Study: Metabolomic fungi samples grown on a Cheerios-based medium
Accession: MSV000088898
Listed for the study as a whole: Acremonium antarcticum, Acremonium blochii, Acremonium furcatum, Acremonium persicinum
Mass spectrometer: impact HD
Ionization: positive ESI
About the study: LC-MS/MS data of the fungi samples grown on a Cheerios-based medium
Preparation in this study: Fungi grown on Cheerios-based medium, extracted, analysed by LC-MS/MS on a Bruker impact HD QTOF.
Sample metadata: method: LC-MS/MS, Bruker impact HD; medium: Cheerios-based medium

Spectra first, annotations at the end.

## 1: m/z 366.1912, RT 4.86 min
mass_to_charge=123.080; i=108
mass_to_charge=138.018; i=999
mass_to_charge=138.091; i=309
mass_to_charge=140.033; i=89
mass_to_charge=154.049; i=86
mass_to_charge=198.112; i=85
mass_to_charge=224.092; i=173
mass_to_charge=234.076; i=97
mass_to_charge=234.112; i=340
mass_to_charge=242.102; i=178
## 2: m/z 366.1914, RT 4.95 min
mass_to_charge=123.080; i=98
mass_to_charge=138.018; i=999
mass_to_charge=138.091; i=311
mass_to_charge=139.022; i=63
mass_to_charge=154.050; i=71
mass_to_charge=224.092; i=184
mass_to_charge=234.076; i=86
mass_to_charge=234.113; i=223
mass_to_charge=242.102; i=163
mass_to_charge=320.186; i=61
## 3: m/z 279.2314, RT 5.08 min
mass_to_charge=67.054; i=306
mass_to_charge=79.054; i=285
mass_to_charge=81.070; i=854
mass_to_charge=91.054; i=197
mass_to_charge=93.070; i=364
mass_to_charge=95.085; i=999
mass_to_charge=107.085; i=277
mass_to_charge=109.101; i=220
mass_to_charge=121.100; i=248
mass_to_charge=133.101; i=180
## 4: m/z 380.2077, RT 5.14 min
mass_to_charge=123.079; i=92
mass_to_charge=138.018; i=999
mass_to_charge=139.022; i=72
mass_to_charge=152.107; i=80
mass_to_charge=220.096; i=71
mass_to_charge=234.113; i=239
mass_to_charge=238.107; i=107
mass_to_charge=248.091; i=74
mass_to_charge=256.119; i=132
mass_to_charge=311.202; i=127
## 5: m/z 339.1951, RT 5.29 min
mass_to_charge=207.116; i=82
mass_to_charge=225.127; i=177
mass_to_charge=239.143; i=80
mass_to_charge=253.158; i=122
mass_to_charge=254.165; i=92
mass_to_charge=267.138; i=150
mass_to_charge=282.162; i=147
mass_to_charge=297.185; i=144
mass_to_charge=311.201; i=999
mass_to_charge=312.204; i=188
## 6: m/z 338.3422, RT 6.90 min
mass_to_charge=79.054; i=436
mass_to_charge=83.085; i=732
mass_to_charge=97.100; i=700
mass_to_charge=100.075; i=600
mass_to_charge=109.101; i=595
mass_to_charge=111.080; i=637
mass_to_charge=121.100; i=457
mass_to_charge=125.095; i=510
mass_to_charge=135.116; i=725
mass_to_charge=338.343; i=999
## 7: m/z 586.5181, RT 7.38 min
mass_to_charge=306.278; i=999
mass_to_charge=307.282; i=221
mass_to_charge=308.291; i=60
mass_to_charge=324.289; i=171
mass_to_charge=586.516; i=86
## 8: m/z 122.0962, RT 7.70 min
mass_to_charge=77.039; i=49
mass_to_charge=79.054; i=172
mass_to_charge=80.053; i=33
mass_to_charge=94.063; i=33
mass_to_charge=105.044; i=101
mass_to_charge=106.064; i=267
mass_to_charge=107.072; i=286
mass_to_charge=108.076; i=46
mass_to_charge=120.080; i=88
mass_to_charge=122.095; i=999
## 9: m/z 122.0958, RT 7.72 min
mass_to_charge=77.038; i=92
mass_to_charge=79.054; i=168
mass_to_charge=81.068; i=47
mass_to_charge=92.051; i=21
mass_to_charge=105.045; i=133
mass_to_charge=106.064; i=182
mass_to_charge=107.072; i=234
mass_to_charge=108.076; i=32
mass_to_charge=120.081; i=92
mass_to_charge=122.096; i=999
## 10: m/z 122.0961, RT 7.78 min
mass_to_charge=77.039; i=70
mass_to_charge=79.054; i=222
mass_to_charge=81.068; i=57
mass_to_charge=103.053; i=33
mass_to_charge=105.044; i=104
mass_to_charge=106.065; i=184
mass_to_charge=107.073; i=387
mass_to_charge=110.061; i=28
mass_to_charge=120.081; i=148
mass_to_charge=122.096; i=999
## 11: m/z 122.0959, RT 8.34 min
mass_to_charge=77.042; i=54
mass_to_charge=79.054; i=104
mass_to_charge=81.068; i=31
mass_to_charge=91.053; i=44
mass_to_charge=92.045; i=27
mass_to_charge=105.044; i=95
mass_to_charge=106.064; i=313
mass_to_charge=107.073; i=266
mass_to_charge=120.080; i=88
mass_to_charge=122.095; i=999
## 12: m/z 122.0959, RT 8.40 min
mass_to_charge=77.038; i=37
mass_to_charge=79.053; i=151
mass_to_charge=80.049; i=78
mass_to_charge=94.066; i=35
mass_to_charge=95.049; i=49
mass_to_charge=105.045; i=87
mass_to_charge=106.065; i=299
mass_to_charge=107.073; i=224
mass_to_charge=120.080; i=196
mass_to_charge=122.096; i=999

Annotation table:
1 (366.1912): Ion C19H28NO6+, likely [M+H]+ of C19H27NO6; structure open.
Peak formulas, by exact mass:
123.080 = C8H11O+
138.018 = C6H4NO3+
138.091 = C8H12NO+
140.033 = C6H6NO3+
154.049 = C7H8NO3+
198.112 = C10H16NO3+
224.092 = C11H14NO4+
234.076 = C12H12NO4+
234.112 = C13H16NO3+
242.102 = C11H16NO5+
Possible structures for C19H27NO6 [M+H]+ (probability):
Harzianic acid, CCCC=CC=CC(O)=C1C(=O)C(CC(O)(C(=O)O)C(C)C)N(C)C1=O 0.45
none of these 0.55
2 (366.1914): Ion C19H28NO6+, likely [M+H]+ of C19H27NO6; structure open.
Peak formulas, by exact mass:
123.080 = C8H11O+
138.018 = C6H4NO3+
138.091 = C8H12NO+
154.050 = C7H8NO3+
224.092 = C11H14NO4+
234.076 = C12H12NO4+
234.113 = C13H16NO3+
242.102 = C11H16NO5+
Possible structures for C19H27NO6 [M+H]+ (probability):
Harzianic acid, CCCC=CC=CC(O)=C1C(=O)C(CC(O)(C(=O)O)C(C)C)N(C)C1=O 0.45
none of these 0.55
3 (279.2314): The ion is C18H31O2+. Likely class: Fatty Acyls.
Peak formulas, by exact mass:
67.054 = C5H7+
79.054 = C6H7+
81.070 = C6H9+
91.054 = C7H7+
93.070 = C7H9+
95.085 = C7H11+
107.085 = C8H11+
109.101 = C8H13+
121.100 = C9H13+
133.101 = C10H13+
4 (380.2077): Ion C20H30NO6+, likely [M+H]+ of C20H29NO6; structure open.
Peak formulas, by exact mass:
123.079 = C8H11O+
138.018 = C6H4NO3+
152.107 = C9H14NO+
220.096 = C12H14NO3+
234.113 = C13H16NO3+
238.107 = C12H16NO4+
248.091 = C13H14NO4+
Possible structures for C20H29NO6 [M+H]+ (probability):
Homoharzianic acid, CCCC=CC=CC(O)=C1C(=O)C(CC(O)(C(=O)O)C(C)CC)N(C)C1=O 0.23
none of these 0.77
5 (339.1951): Ion formula probably C22H27O3+.
Peak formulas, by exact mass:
207.116 = C16H15+
225.127 = C16H17O+
239.143 = C17H19O+
253.158 = C18H21O+
267.138 = C18H19O2+
282.162 = C19H22O2+•
297.185 = C20H25O2+
311.201 = C21H27O2+
6 (338.3422): Level 3: C22H43NO | [M+H]+ | FA 22:1 amide or isomer. (fatty acid amide).
Peak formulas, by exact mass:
83.085 = C6H11+
97.100 = C7H13+
100.075 = C5H10NO+
109.101 = C8H13+
111.080 = C7H11O+
121.100 = C9H13+
125.095 = C8H13O+
135.116 = C10H15+
338.343 = C22H44NO+ (precursor)
7 (586.5181): Ion C38H68NO3+, likely [M+H]+ of C38H67NO3; structure open. Likely class: Fatty Acyls.
Peak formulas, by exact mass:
306.278 = C20H36NO+
324.289 = C20H38NO2+
Possible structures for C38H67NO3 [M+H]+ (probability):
CCCCCC=CCC=CCCCCCCCC(=O)NCCOC(=O)CCCCCCCC=CCC=CCCCCC (in silico) 0.18
CCCCCC=CCC=CCCCCCCCC(=O)N(CCO)C(=O)CCCCCCCC=CCC=CCCCCC 0.04
none of these 0.78
8 (122.0962): Ion C8H12N+, likely [M+H]+ of C8H11N; structure open. Likely class: Pyridines and derivatives.
Peak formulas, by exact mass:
77.039 = C6H5+
79.054 = C6H7+
106.064 = C7H8N+
107.072 = C7H9N+•
122.095 = C8H12N+ (precursor)
Possible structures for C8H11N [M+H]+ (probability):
2,4,6-Trimethylpyridine, Cc1cc(C)nc(C)c1 0.38
2,3,6-trimethylpyridine, Cc1ccc(C)c(C)n1 0.04
none of these 0.58
9 (122.0958): Ion C8H12N+, likely [M+H]+ of C8H11N; structure open.
Peak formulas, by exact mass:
77.038 = C6H5+
79.054 = C6H7+
106.064 = C7H8N+
107.072 = C7H9N+•
122.096 = C8H12N+ (precursor)
Possible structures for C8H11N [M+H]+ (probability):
2,4,6-Trimethylpyridine, Cc1cc(C)nc(C)c1 0.21
3,5-Xylidine, Cc1cc(C)cc(N)c1 0.04
2,3-Xylidine, Cc1cccc(N)c1C 0.03
2,4-Dimethylaniline, Cc1ccc(N)c(C)c1 0.03
none of these 0.69
10 (122.0961): Ion C8H12N+, likely [M+H]+ of C8H11N; structure open. Likely class: Pyridines and derivatives.
Peak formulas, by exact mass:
77.039 = C6H5+
79.054 = C6H7+
106.065 = C7H8N+
107.073 = C7H9N+•
122.096 = C8H12N+ (precursor)
Possible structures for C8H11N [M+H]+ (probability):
2,4,6-Trimethylpyridine, Cc1cc(C)nc(C)c1 0.38
2,3,6-trimethylpyridine, Cc1ccc(C)c(C)n1 0.04
none of these 0.58
11 (122.0959): Ion C8H12N+, likely [M+H]+ of C8H11N; structure open.
Peak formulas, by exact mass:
79.054 = C6H7+
91.053 = C7H7+
106.064 = C7H8N+
107.073 = C7H9N+•
122.095 = C8H12N+ (precursor)
Possible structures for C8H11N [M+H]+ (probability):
2,4,6-Trimethylpyridine, Cc1cc(C)nc(C)c1 0.21
3,5-Xylidine, Cc1cc(C)cc(N)c1 0.04
2,3-Xylidine, Cc1cccc(N)c1C 0.03
2,4-Dimethylaniline, Cc1ccc(N)c(C)c1 0.03
none of these 0.69
12 (122.0959): The ion is C8H12N+.
Peak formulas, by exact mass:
77.038 = C6H5+
79.053 = C6H7+
80.049 = C5H6N+
94.066 = C6H8N+
106.065 = C7H8N+
107.073 = C7H9N+•
122.096 = C8H12N+ (precursor)
